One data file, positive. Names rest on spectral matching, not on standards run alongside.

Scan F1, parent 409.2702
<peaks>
233.1530[100] (C15H21O2+)
114.0912[58] (C6H12NO+)
72.0806[49] (C4H10N+)
142.0862[26] (C7H12NO2+)
118.0861[19] (C5H12NO2+)
160.0963[19] (C7H14NO3+)
234.1569[4]
</peaks>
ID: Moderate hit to Berkedrimane A, CC(=O)NC(C(=O)OC1CCC(C)(C)C2CC=C3C(=O)OCC3C12C)C(C)C; C22H33NO5 as [M+NH4]+. The formula is firmer than the structure. Could also be Purpuride (CC(=O)NC(C(=O)OC1CCC(C)(C)C2CCC3=C(COC3=O)C12C)C(C)C). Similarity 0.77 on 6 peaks. Retention 10.3 min.

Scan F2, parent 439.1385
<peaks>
439.1384[100] (C24H23O8+ precursor)
397.1274[91] (C22H21O7+ loss of C2H2O)
365.1005[21] (C21H17O6+ loss of C3H6O2)
383.1116[14] (C21H19O7+ loss of C3H4O)
398.1307[10]
407.1120[7] (C23H19O7+ loss of CH4O)
367.1158[7] (C21H19O6+ loss of C3H4O2)
348.0985[4]
</peaks>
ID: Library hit: Kotanin; C24H22O8; [M+H]+; COc1cc(C)c2c(OC)cc(=O)oc2c1-c1c(OC)cc(C)c2c(OC)cc(=O)oc12. Retention 10.4 min.

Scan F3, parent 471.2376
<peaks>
95.0490[100] (C6H7O+)
81.0334[90] (C5H5O+)
439.2109[48] (C26H31O6+ loss of CH4O)
151.0752[41] (C9H11O2+)
251.1431[33] (C18H19O+)
351.1942[27] (C23H27O3+)
269.1509[25] (C18H21O2+)
83.0490[25]
133.1006[25] (C10H13+)
161.0956[24] (C11H13O+)
201.0902[23] (C13H13O2+)
95.0851[23] (C7H11+)
379.1902[22] (C24H27O4+ loss of C3H8O3)
67.0541[21]
133.0646[21] (C9H9O+)
123.0804[20] (C8H11O+)
179.1067[20]
173.0959[19] (C12H13O+)
199.1116[19] (C14H15O+)
223.1478[19] (C17H19+)
105.0697[18] (C8H9+)
311.1628[18] (C20H23O3+)
</peaks>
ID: Formula C27H34O7, ion [M+H]+. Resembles Methyl angolensate (C=C1C2CCC3(C)C(c4ccoc4)OC(=O)CC13OC1CC(=O)C(C)(C)C(CC(=O)OC)C12C) but not peak for peak; possibly an isomer. Retention 10.7 min.

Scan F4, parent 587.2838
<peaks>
119.0854[100] (C9H11+)
201.1634[62] (C15H21+)
133.1009[48] (C10H13+)
161.0594[32] (C10H9O2+)
319.1324[24] (C21H19O3+)
95.0126[24] (C5H3O2+)
159.1166[23] (C12H15+)
145.1010[20] (C11H13+)
205.0493[16] (C11H9O4+)
389.2105[15] (C26H29O3+)
197.1321[14] (C15H17+)
199.1478[13] (C15H19+)
175.0750[12] (C11H11O2+)
173.1322[11] (C13H17+)
237.1633[9] (C18H21+)
187.1478[9] (C14H19+)
95.0490[9] (C6H7O+)
189.1634[9] (C14H21+)
219.0650[8] (C12H11O4+)
171.1167[8] (C13H15+)
361.2154[8] (C25H29O2+)
95.0853[7] (C7H11+)
</peaks>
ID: [M+H]+ of Khivorin (C32H42O10); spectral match. CC(=O)OC1CC(OC(C)=O)C2(C)C(CC(OC(C)=O)C3(C)C2CCC2(C)C(c4ccoc4)OC(=O)C4OC423)C1(C)C. Retention 10.8 min.

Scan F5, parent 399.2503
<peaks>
199.0731[100]
57.0700[99] (C4H9+)
98.9840[57] (H4O4P+)
55.0545[56] (C4H7+)
143.0107[45] (C2H8O5P+)
83.0852[25] (C6H11+)
124.9995[14] (C2H6O4P+)
101.0960[14] (C6H13O+)
59.0491[11] (C3H7O+)
228.0665[7]
380.3388[7]
146.0112[6]
372.6560[6]
136.9957[6]
80.1095[5]
</peaks>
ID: Putatively Tri(butoxyethyl)phosphate (C18H39O7P, [M+H]+): CCCCOCCOP(=O)(OCCOCCCC)OCCOCCCC. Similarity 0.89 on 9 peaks. Retention 10.9 min.

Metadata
Listed for the study as a whole: Bacteria, Fungi
Acquired on: Q Exactive Plus
Preparation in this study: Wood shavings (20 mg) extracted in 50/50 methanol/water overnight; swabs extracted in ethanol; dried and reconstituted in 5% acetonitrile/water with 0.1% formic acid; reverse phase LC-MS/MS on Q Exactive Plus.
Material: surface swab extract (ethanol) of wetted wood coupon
Extract: ethanol swab extract
Method: reverse phase LC-MS/MS, Q Exactive Plus
Project: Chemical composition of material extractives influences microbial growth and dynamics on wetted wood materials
